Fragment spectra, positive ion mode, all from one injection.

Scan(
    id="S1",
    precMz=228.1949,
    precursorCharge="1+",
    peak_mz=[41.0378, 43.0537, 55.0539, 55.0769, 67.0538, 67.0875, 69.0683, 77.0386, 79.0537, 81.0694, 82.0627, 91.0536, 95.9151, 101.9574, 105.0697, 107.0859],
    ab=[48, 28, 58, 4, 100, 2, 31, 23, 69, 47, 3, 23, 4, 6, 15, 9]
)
Composition C13H26NO2+; not identified further. Retention 8.0 min.
Peaks:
- m/z 41.0378 C3H5+
- m/z 43.0537 C3H7+
- m/z 55.0539 C4H7+
- m/z 67.0538 C5H7+
- m/z 77.0386 C6H5+
- m/z 79.0537 C6H7+
- m/z 81.0694 C6H9+
- m/z 91.0536 C7H7+
- m/z 105.0697 C8H9+
- m/z 107.0859 C8H11+

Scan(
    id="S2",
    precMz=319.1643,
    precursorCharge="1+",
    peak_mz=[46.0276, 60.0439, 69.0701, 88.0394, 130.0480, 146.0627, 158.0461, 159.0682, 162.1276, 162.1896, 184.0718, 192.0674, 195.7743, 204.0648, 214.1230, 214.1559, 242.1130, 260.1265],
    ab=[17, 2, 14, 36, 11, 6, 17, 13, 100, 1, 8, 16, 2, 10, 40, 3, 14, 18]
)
Ion C17H23N2O4+, likely [M+H]+ of C17H22N2O4; structure open. Retention 8.1 min.
Peaks:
- m/z 69.0701 C5H9+
- m/z 88.0394 C3H6NO2+
- m/z 158.0461 C9H6N2O+•
- m/z 159.0682 C10H9NO+•
- m/z 162.1276 C11H16N+
- m/z 204.0648 C11H10NO3+
- m/z 214.1230 C14H16NO+
- m/z 260.1265 C15H18NO3+ (C2H5NO lost)

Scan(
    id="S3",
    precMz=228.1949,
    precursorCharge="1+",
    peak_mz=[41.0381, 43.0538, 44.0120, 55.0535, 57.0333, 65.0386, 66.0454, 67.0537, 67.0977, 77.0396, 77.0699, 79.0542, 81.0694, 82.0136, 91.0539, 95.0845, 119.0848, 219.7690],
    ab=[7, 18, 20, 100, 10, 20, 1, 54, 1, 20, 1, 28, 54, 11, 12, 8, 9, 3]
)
Ion C13H26NO2+, likely [M+H]+ of C13H25NO2; structure open. Retention 8.1 min.
Candidates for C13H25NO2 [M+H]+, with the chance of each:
- 13-oxotridecanamide, NC(=O)CCCCCCCCCCCC=O, p=0.12
- 12-oxotridecanamide, CC(=O)CCCCCCCCCCC(N)=O, p=0.06
- other, p=0.82
Peaks:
- m/z 41.0381 C3H5+
- m/z 43.0538 C3H7+
- m/z 44.0120 CH2NO+
- m/z 55.0535 C4H7+
- m/z 57.0333 C3H5O+
- m/z 65.0386 C5H5+
- m/z 67.0537 C5H7+
- m/z 79.0542 C6H7+
- m/z 81.0694 C6H9+
- m/z 91.0539 C7H7+
- m/z 95.0845 C7H11+
- m/z 119.0848 C9H11+

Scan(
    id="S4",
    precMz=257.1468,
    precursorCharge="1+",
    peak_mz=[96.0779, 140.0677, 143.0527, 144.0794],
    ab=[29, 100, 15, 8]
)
Composition C10H22N2NaO4+; not identified further. Class: Carboxylic acids and derivatives. Retention 7.8 min.
Peaks:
- m/z 96.0779 C4H11NNa+
- m/z 140.0677 C5H11NNaO2+

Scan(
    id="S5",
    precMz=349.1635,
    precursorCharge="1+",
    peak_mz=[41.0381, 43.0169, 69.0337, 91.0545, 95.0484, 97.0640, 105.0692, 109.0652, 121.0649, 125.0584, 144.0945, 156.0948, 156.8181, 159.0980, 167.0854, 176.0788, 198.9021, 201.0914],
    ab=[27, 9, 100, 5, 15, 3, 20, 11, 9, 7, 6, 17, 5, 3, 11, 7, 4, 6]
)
Composition C19H25O6+; not identified further. Retention 9.0 min.
Candidates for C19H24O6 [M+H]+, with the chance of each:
- Radiatin, C=C(C)C(=O)OC1C2C(C)C(=O)OC2C(O)C(C)C2C=CC(=O)C21C, p=0.07
- Trichothecinol A, CC=CC(=O)OC1C(O)C2OC3C=C(C)C(=O)CC3(C)C1(C)C21CO1, p=0.06
- CC=CC(=O)OC1C2OC3C=C(C)C(=O)CC3(C)C(C)(C1O)C21CO1, p=0.04
- other, p=0.83
Peaks:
- m/z 41.0381 C3H5+
- m/z 43.0169 C2H3O+
- m/z 69.0337 C4H5O+
- m/z 91.0545 C7H7+
- m/z 95.0484 C6H7O+
- m/z 105.0692 C8H9+
- m/z 109.0652 C7H9O+
- m/z 121.0649 C8H9O+
- m/z 125.0584 C7H9O2+
- m/z 167.0854 C13H11+
- m/z 201.0914 C13H13O2+

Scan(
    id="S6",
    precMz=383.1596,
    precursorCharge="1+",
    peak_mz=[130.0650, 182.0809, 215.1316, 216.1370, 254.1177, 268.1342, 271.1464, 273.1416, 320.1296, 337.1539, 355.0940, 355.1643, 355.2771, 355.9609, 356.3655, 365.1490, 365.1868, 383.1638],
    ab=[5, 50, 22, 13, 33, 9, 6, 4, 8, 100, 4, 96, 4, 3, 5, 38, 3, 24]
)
Ion C21H23N2O5+, likely [M+H]+ of C21H22N2O5; structure open. Retention 7.9 min.
Candidates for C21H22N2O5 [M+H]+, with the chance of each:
- 3-hydroxysperadine A, CC(O)=C1C(=O)C2C3C(Cc4cccc5c4C3(O)C(=O)N5C)C(C)(C)N2C1=O, p=0.30
- other, p=0.70
Peaks:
- m/z 130.0650 C9H8N+
- m/z 182.0809 C9H12NO3+
- m/z 216.1370 C14H18NO+
- m/z 254.1177 C16H16NO2+
- m/z 337.1539 C20H21N2O3+ (CH2O2 lost)
- m/z 355.1643 C20H23N2O4+ (CO lost)
- m/z 365.1490 C21H21N2O4+ (H2O lost)

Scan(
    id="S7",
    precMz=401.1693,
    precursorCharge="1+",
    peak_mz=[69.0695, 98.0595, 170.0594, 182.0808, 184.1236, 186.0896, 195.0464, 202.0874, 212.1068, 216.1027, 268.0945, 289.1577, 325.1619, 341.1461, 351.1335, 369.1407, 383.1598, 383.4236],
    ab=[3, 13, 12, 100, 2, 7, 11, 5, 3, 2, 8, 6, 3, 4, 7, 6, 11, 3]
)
Composition C21H25N2O6+; not identified further. Retention 8.5 min.
Peaks:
- m/z 98.0595 C5H8NO+
- m/z 170.0594 C11H8NO+
- m/z 182.0808 C9H12NO3+
- m/z 351.1335 C20H19N2O4+ (CH6O2 lost)
- m/z 383.1598 C21H23N2O5+ (H2O lost)

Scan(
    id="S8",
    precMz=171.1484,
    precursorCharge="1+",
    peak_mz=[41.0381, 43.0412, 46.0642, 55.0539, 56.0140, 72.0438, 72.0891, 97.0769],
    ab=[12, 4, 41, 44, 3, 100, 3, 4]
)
Ion C9H19N2O+, likely [M+H]+ of C9H18N2O; structure open. Class: Organic carbonic acids and derivatives. Retention 7.9 min.
Candidates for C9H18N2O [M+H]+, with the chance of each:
- 3-Cyclohexyl-1,1-dimethylurea, CN(C)C(=O)NC1CCCCC1, p=0.28
- other, p=0.72
Peaks:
- m/z 41.0381 C3H5+
- m/z 46.0642 C2H8N+
- m/z 55.0539 C4H7+
- m/z 72.0438 C3H6NO+ (C6H13N lost)

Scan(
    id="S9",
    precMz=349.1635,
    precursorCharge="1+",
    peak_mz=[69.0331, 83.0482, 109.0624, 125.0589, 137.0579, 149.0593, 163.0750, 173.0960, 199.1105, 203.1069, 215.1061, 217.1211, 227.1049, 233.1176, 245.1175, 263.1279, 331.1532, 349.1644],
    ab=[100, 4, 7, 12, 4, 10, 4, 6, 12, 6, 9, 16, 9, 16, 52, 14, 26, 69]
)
Ion C19H25O6+, likely [M+H]+ of C19H24O6; structure open. Class: Prenol lipids. Retention 8.9 min.
Candidates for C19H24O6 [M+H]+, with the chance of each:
- Trichothecinol A, CC=CC(=O)OC1C(O)C2OC3C=C(C)C(=O)CC3(C)C1(C)C21CO1, p=0.14
- CC=CC(=O)OC1C2OC3C=C(C)C(=O)CC3(C)C(C)(C1O)C21CO1, p=0.05
- other, p=0.81
Peaks:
- m/z 69.0331 C4H5O+
- m/z 83.0482 C5H7O+
- m/z 125.0589 C7H9O2+
- m/z 149.0593 C9H9O2+
- m/z 163.0750 C10H11O2+
- m/z 173.0960 C12H13O+
- m/z 199.1105 C14H15O+
- m/z 203.1069 C13H15O2+
- m/z 215.1061 C14H15O2+
- m/z 217.1211 C14H17O2+
- m/z 245.1175 C15H17O3+
- m/z 263.1279 C15H19O4+ (C4H6O2 lost)
- m/z 331.1532 C19H23O5+ (H2O lost)
- m/z 349.1644 precursor

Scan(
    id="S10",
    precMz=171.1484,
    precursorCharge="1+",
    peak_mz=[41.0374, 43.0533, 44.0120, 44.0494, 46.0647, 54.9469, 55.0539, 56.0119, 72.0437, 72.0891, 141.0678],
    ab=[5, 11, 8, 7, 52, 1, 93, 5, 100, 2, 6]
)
Ion C9H19N2O+, likely [M+H]+ of C9H18N2O; structure open. Class: Organic carbonic acids and derivatives. Retention 7.7 min.
Candidates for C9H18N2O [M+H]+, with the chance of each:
- 3-Cyclohexyl-1,1-dimethylurea, CN(C)C(=O)NC1CCCCC1, p=0.28
- other, p=0.72
Peaks:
- m/z 43.0533 C3H7+
- m/z 44.0494 C2H6N+
- m/z 46.0647 C2H8N+
- m/z 55.0539 C4H7+
- m/z 72.0437 C3H6NO+ (C6H13N lost)

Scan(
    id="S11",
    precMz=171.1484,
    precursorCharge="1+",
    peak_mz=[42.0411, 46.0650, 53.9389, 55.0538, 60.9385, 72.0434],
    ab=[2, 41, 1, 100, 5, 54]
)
Ion C9H19N2O+, likely [M+H]+ of C9H18N2O; structure open. Class: Organic carbonic acids and derivatives. Retention 7.9 min.
Candidates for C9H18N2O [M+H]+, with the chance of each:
- 3-Cyclohexyl-1,1-dimethylurea, CN(C)C(=O)NC1CCCCC1, p=0.28
- other, p=0.72
Peaks:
- m/z 46.0650 C2H8N+
- m/z 55.0538 C4H7+
- m/z 72.0434 C3H6NO+ (C6H13N lost)

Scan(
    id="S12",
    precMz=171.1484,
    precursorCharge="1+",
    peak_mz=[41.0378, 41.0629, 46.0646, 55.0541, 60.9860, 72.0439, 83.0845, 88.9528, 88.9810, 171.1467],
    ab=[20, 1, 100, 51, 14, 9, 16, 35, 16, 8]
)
Ion C9H19N2O+, likely [M+H]+ of C9H18N2O; structure open. Retention 9.1 min.
Candidates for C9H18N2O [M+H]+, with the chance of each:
- 3-Cyclohexyl-1,1-dimethylurea, CN(C)C(=O)NC1CCCCC1, p=0.26
- other, p=0.74
Peaks:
- m/z 41.0378 C3H5+
- m/z 46.0646 C2H8N+
- m/z 55.0541 C4H7+
- m/z 72.0439 C3H6NO+ (C6H13N lost)
- m/z 83.0845 C6H11+ (C3H8N2O lost)
- m/z 171.1467 precursor

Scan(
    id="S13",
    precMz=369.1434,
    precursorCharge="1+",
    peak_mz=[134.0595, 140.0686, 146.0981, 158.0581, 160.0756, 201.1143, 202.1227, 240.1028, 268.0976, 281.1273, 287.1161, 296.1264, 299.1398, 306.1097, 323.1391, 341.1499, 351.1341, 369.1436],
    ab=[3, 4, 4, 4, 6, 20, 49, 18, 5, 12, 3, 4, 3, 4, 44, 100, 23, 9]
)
Ion C20H21N2O5+, likely [M+H]+ of C20H20N2O5; structure open. Retention 8.8 min.
Peaks:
- m/z 160.0756 C10H10NO+
- m/z 201.1143 C13H15NO+•
- m/z 202.1227 C13H16NO+
- m/z 281.1273 C17H17N2O2+ (C3H4O3 lost)
- m/z 323.1391 C19H19N2O3+ (CH2O2 lost)
- m/z 341.1499 C19H21N2O4+ (CO lost)
- m/z 351.1341 C20H19N2O4+ (H2O lost)
- m/z 369.1436 precursor

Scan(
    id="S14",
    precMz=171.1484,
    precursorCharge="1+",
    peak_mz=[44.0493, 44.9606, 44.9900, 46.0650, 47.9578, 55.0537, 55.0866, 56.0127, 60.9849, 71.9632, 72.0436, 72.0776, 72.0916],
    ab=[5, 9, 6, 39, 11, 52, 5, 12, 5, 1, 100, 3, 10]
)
Ion C9H19N2O+, likely [M+H]+ of C9H18N2O; structure open. Retention 7.8 min.
Candidates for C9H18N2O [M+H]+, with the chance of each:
- 3-Cyclohexyl-1,1-dimethylurea, CN(C)C(=O)NC1CCCCC1, p=0.28
- other, p=0.72
Peaks:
- m/z 44.0493 C2H6N+
- m/z 46.0650 C2H8N+
- m/z 55.0537 C4H7+
- m/z 56.0127 C2H2NO+
- m/z 72.0436 C3H6NO+ (C6H13N lost)

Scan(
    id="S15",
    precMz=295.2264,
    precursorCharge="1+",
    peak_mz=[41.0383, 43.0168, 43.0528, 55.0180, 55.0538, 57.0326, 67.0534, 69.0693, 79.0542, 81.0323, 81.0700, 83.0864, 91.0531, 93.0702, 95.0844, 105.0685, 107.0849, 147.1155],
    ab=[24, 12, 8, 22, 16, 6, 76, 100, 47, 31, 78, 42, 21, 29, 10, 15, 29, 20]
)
Composition C18H31O3+; not identified further. Retention 8.2 min.
Peaks:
- m/z 41.0383 C3H5+
- m/z 43.0168 C2H3O+
- m/z 55.0180 C3H3O+
- m/z 55.0538 C4H7+
- m/z 57.0326 C3H5O+
- m/z 67.0534 C5H7+
- m/z 69.0693 C5H9+
- m/z 79.0542 C6H7+
- m/z 81.0323 C5H5O+
- m/z 81.0700 C6H9+
- m/z 91.0531 C7H7+
- m/z 93.0702 C7H9+
- m/z 95.0844 C7H11+
- m/z 107.0849 C8H11+
- m/z 147.1155 C11H15+

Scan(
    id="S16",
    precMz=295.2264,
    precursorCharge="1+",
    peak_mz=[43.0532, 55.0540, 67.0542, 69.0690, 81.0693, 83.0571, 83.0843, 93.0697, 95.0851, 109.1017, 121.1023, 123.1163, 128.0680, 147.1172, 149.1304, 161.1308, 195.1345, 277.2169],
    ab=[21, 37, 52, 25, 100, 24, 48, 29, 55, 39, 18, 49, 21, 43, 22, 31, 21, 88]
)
Composition C18H31O3+; not identified further. Retention 8.2 min.
Peaks:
- m/z 43.0532 C3H7+
- m/z 55.0540 C4H7+
- m/z 67.0542 C5H7+
- m/z 69.0690 C5H9+
- m/z 81.0693 C6H9+
- m/z 93.0697 C7H9+
- m/z 95.0851 C7H11+
- m/z 109.1017 C8H13+
- m/z 123.1163 C9H15+
- m/z 147.1172 C11H15+

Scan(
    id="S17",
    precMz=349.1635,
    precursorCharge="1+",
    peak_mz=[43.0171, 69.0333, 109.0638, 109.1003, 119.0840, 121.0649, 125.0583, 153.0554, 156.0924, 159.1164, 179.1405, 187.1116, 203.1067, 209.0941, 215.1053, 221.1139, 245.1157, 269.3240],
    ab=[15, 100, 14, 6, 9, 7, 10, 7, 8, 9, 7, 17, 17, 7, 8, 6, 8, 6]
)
Ion C19H25O6+, likely [M+H]+ of C19H24O6; structure open. Retention 9.0 min.
Candidates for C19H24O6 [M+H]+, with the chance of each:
- Trichothecinol A, CC=CC(=O)OC1C(O)C2OC3C=C(C)C(=O)CC3(C)C1(C)C21CO1, p=0.23
- Trichothecrotocin K, CC=CC(=O)OC1CC2OC3C=C(C)C(=O)C4OCC2(O)C1(C)C34C, p=0.08
- CC=CC(=O)OC1C2OC3C=C(C)C(=O)CC3(C)C(C)(C1O)C21CO1, p=0.04
- other, p=0.65
Peaks:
- m/z 43.0171 C2H3O+
- m/z 69.0333 C4H5O+
- m/z 109.0638 C7H9O+
- m/z 109.1003 C8H13+
- m/z 121.0649 C8H9O+
- m/z 159.1164 C12H15+
- m/z 187.1116 C13H15O+
- m/z 203.1067 C13H15O2+
- m/z 215.1053 C14H15O2+
- m/z 245.1157 C15H17O3+

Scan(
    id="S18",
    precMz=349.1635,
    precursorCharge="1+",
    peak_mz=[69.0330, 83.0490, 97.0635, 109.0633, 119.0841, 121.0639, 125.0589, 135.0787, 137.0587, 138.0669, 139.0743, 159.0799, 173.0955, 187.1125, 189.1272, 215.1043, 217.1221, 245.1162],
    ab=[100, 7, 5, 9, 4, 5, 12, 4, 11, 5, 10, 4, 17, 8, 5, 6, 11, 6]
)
Ion C19H25O6+, likely [M+H]+ of C19H24O6; structure open. Retention 8.9 min.
Candidates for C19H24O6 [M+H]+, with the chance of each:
- Trichothecinol A, CC=CC(=O)OC1C(O)C2OC3C=C(C)C(=O)CC3(C)C1(C)C21CO1, p=0.30
- CC=CC(=O)OC1C2OC3C=C(C)C(=O)CC3(C)C(C)(C1O)C21CO1, p=0.04
- Trichothecrotocin K, CC=CC(=O)OC1CC2OC3C=C(C)C(=O)C4OCC2(O)C1(C)C34C, p=0.03
- other, p=0.63
Peaks:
- m/z 69.0330 C4H5O+
- m/z 83.0490 C5H7O+
- m/z 121.0639 C8H9O+
- m/z 125.0589 C7H9O2+
- m/z 137.0587 C8H9O2+
- m/z 139.0743 C8H11O2+
- m/z 159.0799 C11H11O+
- m/z 173.0955 C12H13O+
- m/z 189.1272 C13H17O+
- m/z 217.1221 C14H17O2+
- m/z 245.1162 C15H17O3+

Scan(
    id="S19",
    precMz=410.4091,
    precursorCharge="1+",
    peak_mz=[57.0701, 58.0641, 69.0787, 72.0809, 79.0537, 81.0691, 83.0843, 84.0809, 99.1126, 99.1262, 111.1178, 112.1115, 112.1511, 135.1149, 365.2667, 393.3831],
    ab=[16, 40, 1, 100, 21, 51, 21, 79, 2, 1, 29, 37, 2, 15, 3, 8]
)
Ion C25H52N3O+, likely [M+H]+ of C25H51N3O; structure open. Retention 8.7 min.
Peaks:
- m/z 57.0701 C4H9+
- m/z 58.0641 C3H8N+
- m/z 72.0809 C4H10N+
- m/z 79.0537 C6H7+
- m/z 81.0691 C6H9+
- m/z 84.0809 C5H10N+
- m/z 112.1115 C7H14N+
- m/z 393.3831 C25H49N2O+ (NH3 lost)

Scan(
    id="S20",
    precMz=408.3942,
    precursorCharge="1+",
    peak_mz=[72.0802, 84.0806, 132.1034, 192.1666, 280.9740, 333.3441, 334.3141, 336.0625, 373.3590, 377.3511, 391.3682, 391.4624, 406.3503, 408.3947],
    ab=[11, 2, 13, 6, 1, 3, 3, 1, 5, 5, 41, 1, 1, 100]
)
Composition C25H50N3O+; not identified further. Retention 8.3 min.
Peaks:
- m/z 72.0802 C4H10N+
- m/z 377.3511 C24H45N2O+ (CH5N lost)
- m/z 391.3682 C25H47N2O+ (NH3 lost)
- m/z 408.3947 precursor

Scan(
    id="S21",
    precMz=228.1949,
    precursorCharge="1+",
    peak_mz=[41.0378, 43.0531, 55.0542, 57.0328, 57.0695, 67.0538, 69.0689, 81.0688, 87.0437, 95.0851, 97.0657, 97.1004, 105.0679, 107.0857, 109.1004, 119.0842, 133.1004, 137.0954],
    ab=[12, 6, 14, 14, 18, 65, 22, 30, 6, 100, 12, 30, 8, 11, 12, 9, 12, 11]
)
Composition C13H26NO2+; not identified further. Retention 8.0 min.
Peaks:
- m/z 41.0378 C3H5+
- m/z 43.0531 C3H7+
- m/z 55.0542 C4H7+
- m/z 57.0328 C3H5O+
- m/z 57.0695 C4H9+
- m/z 67.0538 C5H7+
- m/z 69.0689 C5H9+
- m/z 81.0688 C6H9+
- m/z 87.0437 C4H7O2+
- m/z 95.0851 C7H11+
- m/z 97.1004 C7H13+
- m/z 107.0857 C8H11+
- m/z 109.1004 C8H13+
- m/z 133.1004 C10H13+ (C3H13NO2 lost)

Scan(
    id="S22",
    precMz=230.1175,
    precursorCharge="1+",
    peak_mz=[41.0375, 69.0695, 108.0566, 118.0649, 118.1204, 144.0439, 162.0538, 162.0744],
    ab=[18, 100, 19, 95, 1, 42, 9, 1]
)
Ion C14H16NO2+, likely [M+H]+ of C14H15NO2; structure open. Class: Indoles and derivatives. Retention 8.5 min.
Candidates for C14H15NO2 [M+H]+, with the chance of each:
- 1-(3-methylbut-2-enyl)indole-3-carboxylic acid, CC(C)=CCn1cc(C(=O)O)c2ccccc21, p=0.48
- other, p=0.52
Peaks:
- m/z 41.0375 C3H5+
- m/z 69.0695 C5H9+
- m/z 108.0566 C7H8O+•
- m/z 118.0649 C8H8N+
- m/z 144.0439 C9H6NO+ (C5H10O lost)
- m/z 162.0538 C9H8NO2+ (C5H8 lost)

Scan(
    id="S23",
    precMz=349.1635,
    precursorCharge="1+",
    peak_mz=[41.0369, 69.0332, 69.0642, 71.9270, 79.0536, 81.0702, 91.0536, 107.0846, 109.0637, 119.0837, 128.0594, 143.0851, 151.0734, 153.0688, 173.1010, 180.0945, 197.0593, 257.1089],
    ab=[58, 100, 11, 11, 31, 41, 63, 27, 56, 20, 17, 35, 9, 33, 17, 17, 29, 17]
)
Composition C19H25O6+; not identified further. Retention 9.0 min.
Candidates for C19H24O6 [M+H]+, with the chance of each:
- Radiatin, C=C(C)C(=O)OC1C2C(C)C(=O)OC2C(O)C(C)C2C=CC(=O)C21C, p=0.05
- Trichothecrotocin K, CC=CC(=O)OC1CC2OC3C=C(C)C(=O)C4OCC2(O)C1(C)C34C, p=0.05
- CC=CC(=O)OC1C2OC3C=C(C)C(=O)CC3(C)C(C)(C1O)C21CO1, p=0.04
- other, p=0.86
Peaks:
- m/z 69.0332 C4H5O+
- m/z 79.0536 C6H7+
- m/z 81.0702 C6H9+
- m/z 91.0536 C7H7+
- m/z 107.0846 C8H11+
- m/z 109.0637 C7H9O+
- m/z 143.0851 C11H11+
- m/z 153.0688 C12H9+

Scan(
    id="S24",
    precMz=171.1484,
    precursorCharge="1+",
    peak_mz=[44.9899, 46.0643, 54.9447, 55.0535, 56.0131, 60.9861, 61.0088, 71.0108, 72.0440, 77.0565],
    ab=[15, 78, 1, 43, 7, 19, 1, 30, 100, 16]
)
Ion C9H19N2O+, likely [M+H]+ of C9H18N2O; structure open. Retention 8.7 min.
Candidates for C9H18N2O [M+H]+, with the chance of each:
- 3-Cyclohexyl-1,1-dimethylurea, CN(C)C(=O)NC1CCCCC1, p=0.27
- other, p=0.73
Peaks:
- m/z 46.0643 C2H8N+
- m/z 55.0535 C4H7+
- m/z 56.0131 C2H2NO+
- m/z 72.0440 C3H6NO+ (C6H13N lost)

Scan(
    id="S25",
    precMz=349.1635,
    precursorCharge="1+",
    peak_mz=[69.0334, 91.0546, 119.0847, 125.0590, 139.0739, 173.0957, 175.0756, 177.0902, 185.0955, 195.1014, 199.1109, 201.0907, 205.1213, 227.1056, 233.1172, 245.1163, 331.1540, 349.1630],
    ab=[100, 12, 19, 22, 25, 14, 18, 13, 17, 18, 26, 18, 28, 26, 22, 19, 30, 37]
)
Ion C19H25O6+, likely [M+H]+ of C19H24O6; structure open. Retention 9.0 min.
Peaks:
- m/z 69.0334 C4H5O+
- m/z 91.0546 C7H7+
- m/z 119.0847 C9H11+
- m/z 125.0590 C7H9O2+
- m/z 173.0957 C12H13O+
- m/z 175.0756 C11H11O2+
- m/z 177.0902 C11H13O2+
- m/z 185.0955 C13H13O+
- m/z 195.1014 C11H15O3+
- m/z 199.1109 C14H15O+
- m/z 201.0907 C13H13O2+
- m/z 205.1213 C13H17O2+
- m/z 227.1056 C15H15O2+
- m/z 233.1172 C14H17O3+
- m/z 245.1163 C15H17O3+
- m/z 331.1540 C19H23O5+ (H2O lost)
- m/z 349.1630 precursor

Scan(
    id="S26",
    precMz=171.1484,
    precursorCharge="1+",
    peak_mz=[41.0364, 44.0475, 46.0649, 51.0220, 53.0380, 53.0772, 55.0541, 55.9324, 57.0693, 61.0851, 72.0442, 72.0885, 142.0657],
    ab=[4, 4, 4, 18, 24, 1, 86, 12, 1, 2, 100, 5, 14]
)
Ion C9H19N2O+, likely [M+H]+ of C9H18N2O; structure open. Retention 8.1 min.
Candidates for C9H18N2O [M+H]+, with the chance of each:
- 3-Cyclohexyl-1,1-dimethylurea, CN(C)C(=O)NC1CCCCC1, p=0.49
- other, p=0.51
Peaks:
- m/z 46.0649 C2H8N+
- m/z 51.0220 C4H3+
- m/z 53.0380 C4H5+
- m/z 55.0541 C4H7+
- m/z 72.0442 C3H6NO+ (C6H13N lost)

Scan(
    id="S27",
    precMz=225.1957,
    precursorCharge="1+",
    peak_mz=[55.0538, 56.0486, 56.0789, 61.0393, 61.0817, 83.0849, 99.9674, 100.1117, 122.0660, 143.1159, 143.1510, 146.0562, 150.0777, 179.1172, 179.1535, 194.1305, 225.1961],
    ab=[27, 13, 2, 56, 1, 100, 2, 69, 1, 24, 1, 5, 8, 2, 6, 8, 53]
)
Level 2: Dicyclohexylurea | C13H24N2O | [M+H]+ | O=C(NC1CCCCC1)NC1CCCCC1. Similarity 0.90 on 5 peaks. Retention 8.4 min.
Peaks:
- m/z 55.0538 C4H7+
- m/z 83.0849 C6H11+
- m/z 100.1117 C6H14N+
- m/z 225.1961 precursor

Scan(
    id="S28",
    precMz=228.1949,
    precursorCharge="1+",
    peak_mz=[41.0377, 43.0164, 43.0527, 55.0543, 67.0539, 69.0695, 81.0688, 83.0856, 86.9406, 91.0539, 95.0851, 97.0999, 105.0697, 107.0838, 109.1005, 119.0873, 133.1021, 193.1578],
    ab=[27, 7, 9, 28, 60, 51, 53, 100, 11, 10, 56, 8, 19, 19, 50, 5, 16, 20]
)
Composition C13H26NO2+; not identified further. Class: Fatty Acyls. Retention 8.1 min.
Peaks:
- m/z 41.0377 C3H5+
- m/z 55.0543 C4H7+
- m/z 67.0539 C5H7+
- m/z 69.0695 C5H9+
- m/z 81.0688 C6H9+
- m/z 83.0856 C6H11+
- m/z 91.0539 C7H7+
- m/z 95.0851 C7H11+
- m/z 97.0999 C7H13+
- m/z 105.0697 C8H9+
- m/z 109.1005 C8H13+
- m/z 193.1578 C13H21O+ (H2O + NH3 lost)

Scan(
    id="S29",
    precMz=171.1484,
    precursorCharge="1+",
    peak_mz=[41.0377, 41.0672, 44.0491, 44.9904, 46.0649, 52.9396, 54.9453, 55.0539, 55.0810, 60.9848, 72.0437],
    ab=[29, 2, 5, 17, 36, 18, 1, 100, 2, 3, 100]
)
Ion C9H19N2O+, likely [M+H]+ of C9H18N2O; structure open. Retention 7.8 min.
Candidates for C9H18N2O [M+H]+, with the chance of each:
- 3-Cyclohexyl-1,1-dimethylurea, CN(C)C(=O)NC1CCCCC1, p=0.28
- other, p=0.72
Peaks:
- m/z 41.0377 C3H5+
- m/z 44.0491 C2H6N+
- m/z 46.0649 C2H8N+
- m/z 55.0539 C4H7+
- m/z 72.0437 C3H6NO+ (C6H13N lost)

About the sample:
Source: Aspergillus section Flavi
Instrument: Agilent Quadrupole Time-of-Flight LC/MS
Study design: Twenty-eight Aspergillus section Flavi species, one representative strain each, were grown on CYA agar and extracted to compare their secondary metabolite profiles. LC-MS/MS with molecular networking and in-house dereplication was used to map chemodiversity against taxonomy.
Material: agar culture plugs
Extract: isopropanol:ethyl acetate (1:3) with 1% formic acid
Time: 7 days
Medium: Czapek yeast agar (CYA)
Data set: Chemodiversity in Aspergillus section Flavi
